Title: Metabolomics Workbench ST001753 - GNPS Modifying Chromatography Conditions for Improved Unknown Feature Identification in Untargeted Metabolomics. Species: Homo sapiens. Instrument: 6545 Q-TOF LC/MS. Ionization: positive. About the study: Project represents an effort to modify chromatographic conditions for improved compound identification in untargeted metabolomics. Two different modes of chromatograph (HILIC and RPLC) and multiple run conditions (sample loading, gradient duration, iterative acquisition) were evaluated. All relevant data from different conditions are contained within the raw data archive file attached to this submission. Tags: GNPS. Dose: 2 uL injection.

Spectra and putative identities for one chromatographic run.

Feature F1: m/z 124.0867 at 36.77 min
(42.0340, 679) C2H4N+ (loss of C4H6N2)
(43.0184, 53)
(56.0487, 58) C3H6N+ (loss of C3H4N2)
(66.0320, 36)
(69.0695, 41) C5H9+ (loss of CHN3)
(83.0607, 608) C4H7N2+ (loss of C2H3N)
(96.0410, 46)
(96.0610, 28)
(107.0584, 76)
(124.0872, 999) C6H10N3+ (precursor)
Interpretation: Composition C6H10N3+; not identified further.

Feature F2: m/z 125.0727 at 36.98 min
(42.0342, 924) C2H4N+ (loss of C4H5NO)
(55.0175, 100) C3H3O+ (loss of C3H6N2)
(56.0496, 133) C3H6N+ (loss of C3H3NO)
(57.0317, 91)
(58.0637, 110)
(69.0427, 85)
(83.0468, 93)
(84.0443, 999) C4H6NO+ (loss of C2H3N)
(102.0480, 103)
(107.0608, 270) C6H7N2+ (loss of H2O)
Interpretation: Composition C6H9N2O+; not identified further.

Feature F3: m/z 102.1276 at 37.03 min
(41.0390, 328) C3H5+ (loss of C3H11N)
(43.0546, 999) C3H7+ (loss of C3H9N)
(46.0662, 264)
(56.0495, 326)
(57.0348, 155)
(57.0565, 306)
(58.0655, 426) C3H8N+ (loss of C3H8)
(72.0810, 430) C4H10N+ (loss of C2H6)
(74.0960, 813) C4H12N+ (loss of C2H4)
(102.1261, 520)
Interpretation: Composition C6H16N+; not identified further. Likely class: Organonitrogen compounds.

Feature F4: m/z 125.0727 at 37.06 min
(42.0342, 999) C2H4N+ (loss of C4H5NO)
(43.0355, 94)
(55.0536, 77) C4H7+ (loss of C2H2N2O)
(55.0691, 12)
(66.0339, 268) C4H4N+ (loss of C2H5NO)
(84.0445, 809) C4H6NO+ (loss of C2H3N)
(84.0782, 14)
(93.0565, 282)
(108.0638, 11)
(125.0695, 179) C6H9N2O+ (precursor)
Interpretation: Composition C6H9N2O+; not identified further.

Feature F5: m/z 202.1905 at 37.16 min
(57.0714, 187)
(58.0644, 155) C3H8N+
(62.0604, 177) C2H8NO+
(71.0855, 190) C5H11+
(72.0808, 999) C4H10N+
(82.9454, 59)
(100.1128, 15)
(126.1257, 56)
(142.1562, 93)
(185.1656, 102) C10H21N2O+ (loss of NH3)
Interpretation: Likely formula C10H23N3O ([M+H]+, ion C10H24N3O+).
Candidates for C10H23N3O [M+H]+, with the chance of each: CCC(=O)NCCCCNCCCN (in silico): 0.12 | N-[4-(4-aminobutylamino)butyl]acetamide, CC(=O)NCCCCNCCCCN: 0.07 | other: 0.81

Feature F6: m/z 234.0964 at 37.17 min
(44.0497, 740) C2H6N+
(56.0492, 566) C3H6N+
(58.0649, 449) C3H8N+
(87.0312, 586)
(97.0268, 549)
(98.0591, 436) C5H8NO+
(102.0535, 576)
(112.0392, 550) C5H6NO2+
(188.0910, 999) C8H14NO4+ (loss of CH2O2)
(216.0872, 949) C9H14NO5+ (loss of H2O)
Interpretation: Composition C9H16NO6+; not identified further.

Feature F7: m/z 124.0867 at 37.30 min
(42.0339, 819) C2H4N+ (loss of C4H6N2)
(43.0185, 47)
(56.0504, 135) C3H6N+ (loss of C3H4N2)
(66.0333, 33)
(83.0611, 480) C4H7N2+ (loss of C2H3N)
(96.0678, 77)
(97.0719, 62)
(106.0602, 17)
(107.0614, 48)
(124.0873, 999) C6H10N3+ (precursor)
Interpretation: Composition C6H10N3+; not identified further.

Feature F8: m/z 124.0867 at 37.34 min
(41.0384, 63) C3H5+ (loss of C3H5N3)
(42.0345, 999) C2H4N+ (loss of C4H6N2)
(43.0189, 22)
(43.0271, 40)
(66.0345, 21)
(69.0523, 71)
(83.0607, 906) C4H7N2+ (loss of C2H3N)
(104.0543, 84)
(107.0598, 251) C6H7N2+ (loss of NH3)
(124.0860, 526) C6H10N3+ (precursor)
Interpretation: Composition C6H10N3+; not identified further.

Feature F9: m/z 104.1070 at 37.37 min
(44.0493, 54) C2H6N+ (loss of C3H8O)
(45.0341, 333) C2H5O+ (loss of C3H9N)
(51.0221, 147)
(60.0817, 476) C3H10N+ (loss of C2H4O)
(71.9528, 67)
(72.0801, 999) C4H10N+ (loss of CH4O)
(77.0378, 74)
(104.1060, 24) C5H14NO+ (precursor)
Interpretation: Composition C5H14NO+; not identified further.

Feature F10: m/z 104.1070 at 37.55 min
(44.0501, 180) C2H6N+ (loss of C3H8O)
(45.0577, 281)
(58.0657, 118) C3H8N+ (loss of C2H6O)
(60.0818, 246)
(72.0809, 999) C4H10N+ (loss of CH4O)
(78.0455, 254)
(86.0950, 57)
Interpretation: Composition C5H14NO+; not identified further.

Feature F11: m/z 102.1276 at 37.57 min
(41.0389, 359) C3H5+ (loss of C3H11N)
(42.0351, 62)
(43.0548, 240) C3H7+ (loss of C3H9N)
(46.0600, 150)
(56.0500, 199)
(58.0650, 999) C3H8N+ (loss of C3H8)
(60.0804, 140) C3H10N+ (loss of C3H6)
(72.0807, 167) C4H10N+ (loss of C2H6)
(74.0967, 206) C4H12N+ (loss of C2H4)
(102.1269, 389) C6H16N+ (precursor)
Interpretation: Likely formula C6H15N ([M+H]+, ion C6H16N+).
Candidates for C6H15N [M+H]+, with the chance of each: hexylamine, CCCCCCN: 0.15 | Dipropylamine, CCCNCCC: 0.04 | other: 0.81

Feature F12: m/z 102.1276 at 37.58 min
(43.0546, 809) C3H7+ (loss of C3H9N)
(46.0653, 313) C2H8N+ (loss of C4H8)
(56.0487, 461)
(58.0655, 999) C3H8N+ (loss of C3H8)
(60.0815, 234) C3H10N+ (loss of C3H6)
(71.9305, 115)
(72.0818, 257)
(74.0973, 649) C4H12N+ (loss of C2H4)
(84.0784, 123)
(102.1272, 383) C6H16N+ (precursor)
Interpretation: Composition C6H16N+; not identified further. Likely class: Organonitrogen compounds.

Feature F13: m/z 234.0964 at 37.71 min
(43.0177, 385) C2H3O+
(44.0502, 459) C2H6N+
(56.0497, 563) C3H6N+
(61.0306, 396)
(74.0598, 999) C3H8NO+
(84.0435, 378) C4H6NO+
(102.0535, 869)
(114.0910, 417) C6H12NO+
(170.0813, 719) C8H12NO3+ (loss of CH2O2 + H2O)
(188.0909, 422) C8H14NO4+ (loss of CH2O2)
Interpretation: Composition C9H16NO6+; not identified further.

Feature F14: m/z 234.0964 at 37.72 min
(56.0497, 347) C3H6N+
(79.0536, 309) C6H7+
(83.0737, 307)
(97.0279, 999) C5H5O2+
(102.0550, 510) C4H8NO2+
(108.0437, 399) C6H6NO+
(161.0685, 578)
(168.0643, 380) C8H10NO3+ (loss of CH6O3)
(188.0918, 616) C8H14NO4+ (loss of CH2O2)
(216.0873, 529) C9H14NO5+ (loss of H2O)
Interpretation: Composition C9H16NO6+; not identified further.

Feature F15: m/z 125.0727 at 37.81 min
(42.0341, 999) C2H4N+ (loss of C4H5NO)
(66.0326, 120)
(80.0476, 90)
(82.0491, 53)
(84.0445, 534) C4H6NO+ (loss of C2H3N)
(84.0638, 120)
(98.9831, 38)
(107.0603, 40)
(108.0520, 86)
Interpretation: Composition C6H9N2O+; not identified further.

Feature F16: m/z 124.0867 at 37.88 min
(42.0343, 722) C2H4N+ (loss of C4H6N2)
(51.0227, 17)
(55.0170, 19)
(79.0541, 64)
(83.0604, 556) C4H7N2+ (loss of C2H3N)
(97.0391, 67)
(107.0601, 218) C6H7N2+ (loss of NH3)
(124.0871, 999) C6H10N3+ (precursor)
Interpretation: Composition C6H10N3+; not identified further.

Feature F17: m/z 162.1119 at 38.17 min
(43.0188, 999) C2H3O+
(59.0737, 107)
(60.0813, 903) C3H10N+
(85.0282, 502) C4H5O2+ (loss of C3H11NO)
(102.0926, 193)
(102.1112, 26)
(103.0385, 215) C4H7O3+ (loss of C3H9N)
(162.1083, 335)
Interpretation: Composition C7H16NO3+; not identified further. Likely class: Organonitrogen compounds.

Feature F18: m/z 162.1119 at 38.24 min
(43.0179, 270) C2H3O+
(56.0495, 172) C3H6N+
(60.0804, 366) C3H10N+
(80.0576, 67)
(100.1140, 111)
(102.0916, 236) C5H12NO+ (loss of C2H4O2)
(103.0391, 999) C4H7O3+ (loss of C3H9N)
(121.0488, 159)
(132.1001, 241)
(162.1121, 397) C7H16NO3+ (precursor)
Interpretation: Composition C7H16NO3+; not identified further. Likely class: Organonitrogen compounds.

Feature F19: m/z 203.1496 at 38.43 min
(70.0651, 999) C4H8N+
(71.0609, 423) C3H7N2+
(72.0817, 47) C4H10N+
(88.0872, 290) C3H10N3+
(115.0876, 125)
(116.0701, 455) C5H10NO2+ (piece *CCCC(N)C(=O)O)
(126.1017, 123) C6H12N3+ (loss of C2H7NO2)
(133.0978, 76) C5H13N2O2+ (piece *NCCCC(N)C(=O)O)
(158.1270, 60)
(172.1046, 84)
Interpretation: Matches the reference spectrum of Symmetric dimethylarginine. Formula C8H18N4O2, ion [M+H]+, structure CN=C(NC)NCCCC(N)C(=O)O.

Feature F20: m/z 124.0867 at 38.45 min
(42.0345, 999) C2H4N+ (loss of C4H6N2)
(66.0353, 27)
(67.0548, 13)
(68.0504, 26)
(83.0606, 555) C4H7N2+ (loss of C2H3N)
(95.0599, 26)
(107.0590, 115)
(124.0870, 708) C6H10N3+ (precursor)
Interpretation: Composition C6H10N3+; not identified further.

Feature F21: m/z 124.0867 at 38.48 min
(42.0343, 925) C2H4N+ (loss of C4H6N2)
(43.0292, 50)
(66.0339, 116) C4H4N+ (loss of C2H6N2)
(66.0506, 18)
(83.0601, 427) C4H7N2+ (loss of C2H3N)
(84.0435, 32)
(96.0790, 59)
(107.0585, 29)
(107.0704, 45)
(124.0865, 999) C6H10N3+ (precursor)
Interpretation: Composition C6H10N3+; not identified further.

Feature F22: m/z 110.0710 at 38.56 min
(56.0500, 490) C3H6N+ (loss of C2H2N2)
(66.0343, 151) C4H4N+ (loss of CH4N2)
(69.0448, 47) C3H5N2+ (loss of C2H3N)
(81.0445, 83) C4H5N2+ (loss of CH3N)
(82.0534, 132)
(83.0606, 999) C4H7N2+ (loss of HCN)
(83.1018, 18)
(92.0515, 20)
(93.0448, 373) C5H5N2+ (loss of NH3)
(110.0717, 156) C5H8N3+ (precursor)
Interpretation: Composition C5H8N3+; not identified further.

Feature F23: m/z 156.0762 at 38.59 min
(56.0497, 21) C3H6N+
(81.0441, 31) C4H5N2+ (piece *Cc1c[nH]cn1)
(82.0524, 77)
(82.9445, 30)
(83.0610, 268) C4H7N2+ (piece *Cc1c[nH]cn1)
(93.0449, 158) C5H5N2+ (loss of CH5NO2)
(95.0601, 92) C5H7N2+ (loss of CH3NO2)
(96.0795, 14)
(98.9771, 24)
(110.0711, 999) C5H8N3+ histidine immonium
Interpretation: Putatively histidine (C6H9N3O2, [M+H]+): NC(Cc1c[nH]cn1)C(=O)O

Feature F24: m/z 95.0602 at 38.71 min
(41.0388, 735) C3H5+ (loss of C2H2N2)
(41.0646, 15)
(42.0349, 102)
(55.0554, 52)
(67.0405, 108)
(68.0497, 491) C4H6N+ (loss of HCN)
(78.0327, 69) C5H4N+ (loss of NH3)
(95.0608, 999) C5H7N2+ (precursor)
Interpretation: Likely formula C5H6N2 ([M+H]+, ion C5H7N2+).

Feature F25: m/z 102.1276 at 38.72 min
(41.0378, 305) C3H5+ (loss of C3H11N)
(43.0546, 999) C3H7+ (loss of C3H9N)
(46.0295, 270)
(56.0509, 119)
(58.0651, 534) C3H8N+ (loss of C3H8)
(59.0728, 165)
(60.0812, 612) C3H10N+ (loss of C3H6)
(72.0793, 517)
(74.0966, 809) C4H12N+ (loss of C2H4)
(102.1286, 184) C6H16N+ (precursor)
Interpretation: Composition C6H16N+; not identified further. Likely class: Organonitrogen compounds.

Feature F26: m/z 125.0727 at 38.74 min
(41.0382, 64) C3H5+ (loss of C3H4N2O)
(42.0344, 999) C2H4N+ (loss of C4H5NO)
(43.0378, 146)
(44.0127, 32)
(80.0483, 57) C5H6N+ (loss of CH3NO)
(84.0436, 621) C4H6NO+ (loss of C2H3N)
(108.0704, 180)
(125.0708, 114) C6H9N2O+ (precursor)
Interpretation: Composition C6H9N2O+; not identified further.

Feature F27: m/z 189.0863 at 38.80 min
(44.0503, 146) C2H6N+
(45.0324, 51) C2H5O+
(56.0496, 999) C3H6N+
(58.0646, 65) C3H8N+
(67.0542, 77) C5H7+
(72.0774, 49)
(74.0605, 202) C3H8NO+
(90.0545, 182) C3H8NO2+ (loss of C4H5NO2)
(102.0542, 940) C4H8NO2+ (loss of C3H5NO2)
(143.0775, 60)
Interpretation: Likely formula C7H12N2O4 ([M+H]+, ion C7H13N2O4+). Likely class: Carboxylic acids and derivatives.
Candidates for C7H12N2O4 [M+H]+, with the chance of each: 2-[3-(carboxymethyl)imidazolidin-1-yl]acetic acid, O=C(O)CN1CCN(CC(=O)O)C1: 0.14 | other: 0.86

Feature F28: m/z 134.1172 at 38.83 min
(45.0340, 65) C2H5O+ (loss of C4H11NO)
(58.0658, 182) C3H8N+ (loss of C3H8O2)
(64.9275, 281)
(70.0639, 120) C4H8N+ (loss of C2H8O2)
(72.0805, 80) C4H10N+ (loss of C2H6O2)
(84.0803, 18)
(86.0965, 999) C5H12N+ (loss of CH4O2)
Interpretation: Likely formula C6H15NO2 ([M+H]+, ion C6H16NO2+).

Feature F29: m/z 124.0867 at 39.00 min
(42.0342, 999) C2H4N+ (loss of C4H6N2)
(66.0324, 94)
(82.0409, 30)
(83.0610, 738) C4H7N2+ (loss of C2H3N)
(107.0592, 217) C6H7N2+ (loss of NH3)
(124.0862, 929) C6H10N3+ (precursor)
Interpretation: Composition C6H10N3+; not identified further.

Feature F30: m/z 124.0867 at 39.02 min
(42.0345, 999) C2H4N+ (loss of C4H6N2)
(42.0648, 11)
(55.0176, 74)
(66.0355, 44)
(83.0600, 474) C4H7N2+ (loss of C2H3N)
(107.0598, 236) C6H7N2+ (loss of NH3)
(109.0782, 24)
(124.0862, 717) C6H10N3+ (precursor)
Interpretation: Composition C6H10N3+; not identified further.

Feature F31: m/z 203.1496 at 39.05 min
(46.0655, 690) C2H8N+
(70.0654, 999) C4H8N+
(71.0611, 310) C3H7N2+
(72.0808, 122) C4H10N+
(88.0876, 207) C3H10N3+
(112.0864, 56) C5H10N3+ (loss of C3H9NO2)
(116.0707, 160) C5H10NO2+ (loss of C3H9N3)
(158.0916, 53) C6H12N3O2+ (loss of C2H7N)
(158.1284, 206) C7H16N3O+ (loss of CH3NO)
(203.1494, 109) C8H19N4O2+ (precursor)
Interpretation: Likely formula C8H18N4O2 ([M+H]+, ion C8H19N4O2+).

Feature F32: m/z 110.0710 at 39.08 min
(42.0345, 33)
(54.0348, 43) C3H4N+ (loss of C2H4N2)
(56.0499, 656) C3H6N+ (loss of C2H2N2)
(66.0340, 145) C4H4N+ (loss of CH4N2)
(69.0462, 46)
(81.0445, 138) C4H5N2+ (loss of CH3N)
(82.0534, 160)
(83.0608, 999) C4H7N2+ (loss of HCN)
(93.0446, 310) C5H5N2+ (loss of NH3)
(110.0713, 278) C5H8N3+ (precursor)
Interpretation: Composition C5H8N3+; not identified further. Possibly formed in the source.

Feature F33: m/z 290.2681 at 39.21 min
(72.0426, 98)
(74.0596, 312) C3H8NO+
(88.1004, 119)
(102.0890, 104)
(118.0876, 132)
(122.0806, 94) C4H12NO3+
(129.0513, 88)
(242.2483, 999) C15H32NO+ (loss of CH4O2)
(272.2521, 102)
(290.2684, 815) C16H36NO3+ (precursor)
Interpretation: Composition C16H36NO3+; not identified further.

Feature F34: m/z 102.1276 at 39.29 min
(41.0389, 999) C3H5+ (loss of C3H11N)
(43.0545, 373) C3H7+ (loss of C3H9N)
(44.0503, 268) C2H6N+ (loss of C4H10)
(46.0654, 304) C2H8N+ (loss of C4H8)
(56.0486, 114)
(58.0648, 654) C3H8N+ (loss of C3H8)
(60.0817, 601) C3H10N+ (loss of C3H6)
(74.0955, 539) C4H12N+ (loss of C2H4)
(84.0836, 382)
(102.1274, 211) C6H16N+ (precursor)
Interpretation: Composition C6H16N+; not identified further. Likely class: Organonitrogen compounds.

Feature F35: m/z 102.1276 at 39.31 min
(41.0396, 412)
(43.0545, 970) C3H7+ (loss of C3H9N)
(44.0493, 384) C2H6N+ (loss of C4H10)
(46.0657, 150) C2H8N+ (loss of C4H8)
(56.0494, 350)
(58.0655, 999) C3H8N+ (loss of C3H8)
(60.0806, 245) C3H10N+ (loss of C3H6)
(72.9371, 127)
(74.0967, 626) C4H12N+ (loss of C2H4)
(102.1272, 525) C6H16N+ (precursor)
Interpretation: Composition C6H16N+; not identified further. Likely class: Organonitrogen compounds.

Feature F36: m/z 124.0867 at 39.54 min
(42.0344, 999) C2H4N+ (loss of C4H6N2)
(56.0505, 55)
(66.0331, 51) C4H4N+ (loss of C2H6N2)
(79.0287, 61) C4H3N2+ (loss of C2H7N)
(83.0605, 521) C4H7N2+ (loss of C2H3N)
(83.0944, 22)
(107.0606, 158) C6H7N2+ (loss of NH3)
(124.0868, 992) C6H10N3+ (precursor)
Interpretation: Composition C6H10N3+; not identified further.

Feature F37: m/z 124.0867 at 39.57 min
(42.0343, 999) C2H4N+ (loss of C4H6N2)
(51.0218, 57) C4H3+ (loss of C2H7N3)
(66.0333, 85) C4H4N+ (loss of C2H6N2)
(80.0461, 19)
(83.0605, 413) C4H7N2+ (loss of C2H3N)
(107.0612, 12)
(122.0231, 26)
(124.0869, 572) C6H10N3+ (precursor)
Interpretation: Composition C6H10N3+; not identified further.

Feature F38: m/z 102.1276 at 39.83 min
(41.0257, 409)
(41.0391, 546) C3H5+ (loss of C3H11N)
(43.0544, 559) C3H7+ (loss of C3H9N)
(46.0661, 275) C2H8N+ (loss of C4H8)
(56.0496, 385)
(58.0660, 999) C3H8N+ (loss of C3H8)
(60.0816, 407) C3H10N+ (loss of C3H6)
(72.9368, 437)
(74.0968, 450) C4H12N+ (loss of C2H4)
(102.1285, 491) C6H16N+ (precursor)
Interpretation: Composition C6H16N+; not identified further. Likely class: Organonitrogen compounds.
